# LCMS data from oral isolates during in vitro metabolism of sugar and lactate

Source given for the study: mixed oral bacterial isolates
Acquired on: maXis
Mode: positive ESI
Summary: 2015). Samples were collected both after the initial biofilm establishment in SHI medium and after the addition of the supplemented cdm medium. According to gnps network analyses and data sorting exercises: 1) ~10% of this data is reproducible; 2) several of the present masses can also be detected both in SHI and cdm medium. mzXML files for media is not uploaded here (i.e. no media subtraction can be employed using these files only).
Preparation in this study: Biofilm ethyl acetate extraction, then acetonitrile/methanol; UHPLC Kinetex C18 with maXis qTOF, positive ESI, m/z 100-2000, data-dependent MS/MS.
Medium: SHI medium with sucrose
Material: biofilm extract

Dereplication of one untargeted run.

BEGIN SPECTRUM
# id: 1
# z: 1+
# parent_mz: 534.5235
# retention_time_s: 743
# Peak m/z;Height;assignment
534.518;484;precursor
520.373;290;
518.479;226;
480.366;214;
419.228;168;
397.367;478;
383.375;174;
366.365;235;
364.169;214;
310.211;177;
298.311;197;C19H40NO+
282.277;307;C18H36NO+
275.276;229;
265.268;463;
264.267;999;C18H34N+
262.113;194;
252.265;246;C17H34N+
231.217;174;
177.162;174;C13H21+
169.159;168;C11H21O+
122.997;171;
93.073;165;
END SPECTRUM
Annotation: [M+H-H2O]+ of Cer 18:1;O2/17:0, C35H69NO3 (rule-based lipid annotation).

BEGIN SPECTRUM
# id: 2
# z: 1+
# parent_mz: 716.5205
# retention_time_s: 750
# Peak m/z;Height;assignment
716.518;505;precursor
714.504;42;
578.533;49;
577.547;68;
577.510;79;
576.506;421;
575.503;999;C37H67O4+
543.490;40;
454.293;55;C21H45NO7P+
359.910;43;
337.302;45;
313.272;69;C19H37O3+
307.279;50;
306.279;87;C20H36NO+
264.264;51;
245.226;60;C18H29+
239.235;90;C16H31O+
184.075;281;
163.147;69;C12H19+
161.130;60;
123.115;56;C9H15+
121.100;96;C9H13+
END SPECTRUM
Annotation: Ion formula C39H75NO8P+; adduct and structure open.

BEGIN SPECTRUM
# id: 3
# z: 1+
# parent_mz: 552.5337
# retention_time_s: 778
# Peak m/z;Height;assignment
550.626;150;
538.513;38;
537.504;120;
536.505;342;C34H66NO3+ (loss of CH4)
535.529;140;
534.522;324;C35H68NO2+ (loss of H2O)
519.495;48;
518.492;212;C34H64NO2+ (loss of CH6O)
517.511;33;
516.513;61;C35H66NO+ (loss of 2 H2O)
506.488;65;C33H64NO2+ (loss of C2H6O)
283.058;35;
282.277;173;C18H36NO+
278.281;81;C19H36N+
265.271;158;
264.268;999;C18H34N+
252.268;133;C17H34N+
END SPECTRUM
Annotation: Ion C35H70NO3+, likely [M+H]+ of C35H69NO3; structure open.

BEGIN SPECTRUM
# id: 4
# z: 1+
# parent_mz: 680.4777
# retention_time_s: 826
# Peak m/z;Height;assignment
665.455;227;
664.455;599;C41H63NO4P+ (loss of CH4)
664.102;41;
663.537;78;
663.518;45;
663.453;999;C42H64O4P+ (loss of NH3)
621.402;44;C39H58O4P+ (loss of C3H9N)
609.405;42;C38H58O4P+ (loss of C4H9N)
608.396;64;
607.389;210;C38H56O4P+ (loss of C4H11N)
552.335;174;
551.327;330;C34H48O4P+
498.265;44;
497.272;46;
496.269;314;
495.325;48;
495.266;784;C30H40O4P+
440.201;150;C25H31NO4P+
439.202;367;C26H32O4P+
384.151;57;
383.139;109;C22H24O4P+
363.181;64;
END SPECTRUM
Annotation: Ion formula C42H67NO4P+; adduct and structure open. Class: Organic phosphoric acids and derivatives.

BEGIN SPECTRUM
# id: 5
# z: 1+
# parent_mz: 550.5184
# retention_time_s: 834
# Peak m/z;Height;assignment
550.515;526;precursor
536.536;248;
512.400;186;
509.847;174;
496.360;174;
435.265;205;
354.335;186;C22H44NO2+
351.989;183;
309.291;203;
306.140;408;
305.136;296;
301.285;189;C22H37+
298.346;172;C20H44N+
298.309;225;C19H40NO+
282.277;169;C18H36NO+
266.279;281;
265.270;270;
264.268;999;C18H34N+
254.291;217;
252.267;205;C17H34N+
194.012;183;
193.016;380;
END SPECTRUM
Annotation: Level 3: Cer 18:1;O2/17:1 | C35H67NO3 | [M+H]+. Double-bond positions are not determined.

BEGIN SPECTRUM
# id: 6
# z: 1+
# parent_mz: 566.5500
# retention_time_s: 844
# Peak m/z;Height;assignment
550.545;46;
549.542;271;
548.540;579;C36H70NO2+ (loss of H2O)
531.534;40;
530.527;95;C36H68NO+ (loss of 2 H2O)
310.311;36;
292.301;39;
283.283;43;
282.279;150;C18H36NO+
265.272;239;
264.269;999;C18H34N+
253.270;55;
252.268;164;C17H34N+
236.237;38;
END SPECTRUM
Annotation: Lipid: Cer 18:1;O2/18:0 (C36H71NO3, [M+H]+).

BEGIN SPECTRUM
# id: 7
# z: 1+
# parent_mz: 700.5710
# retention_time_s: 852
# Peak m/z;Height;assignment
698.560;125;
698.476;50;
683.561;68;
682.555;125;C40H76NO7+ (loss of H2O)
659.437;76;
585.435;66;C33H61O8+
528.439;52;
521.511;75;C38H65+
520.505;140;C34H66NO2+
502.496;60;C34H64NO+
297.087;50;
283.289;87;
282.277;63;C18H36NO+
265.269;152;
264.268;334;C18H34N+
252.061;58;
236.134;58;
193.766;49;
185.074;83;
184.099;58;
184.073;999;
124.999;79;
END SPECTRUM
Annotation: hexosylceramide; HexCer 18:1;O2/16:0; C40H77NO8; [M+H]+.

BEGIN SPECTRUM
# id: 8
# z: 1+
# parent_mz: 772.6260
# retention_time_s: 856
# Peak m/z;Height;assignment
756.624;80;
755.613;133;
754.613;344;C44H84NO8+ (loss of H2O)
663.445;52;
593.567;133;C42H73O+
592.563;246;C38H74NO3+
575.555;62;C42H71+
574.550;56;C38H72NO2+
356.066;80;
283.280;40;
282.279;136;C18H36NO+
266.273;56;
265.270;174;
264.269;999;C18H34N+
255.170;46;
253.273;75;
252.269;373;C17H34N+
247.242;39;
243.181;38;
228.243;41;
184.072;45;
72.929;35;
END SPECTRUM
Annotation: Ion C44H86NO9+, likely [M+H]+ of C44H85NO9; structure open.
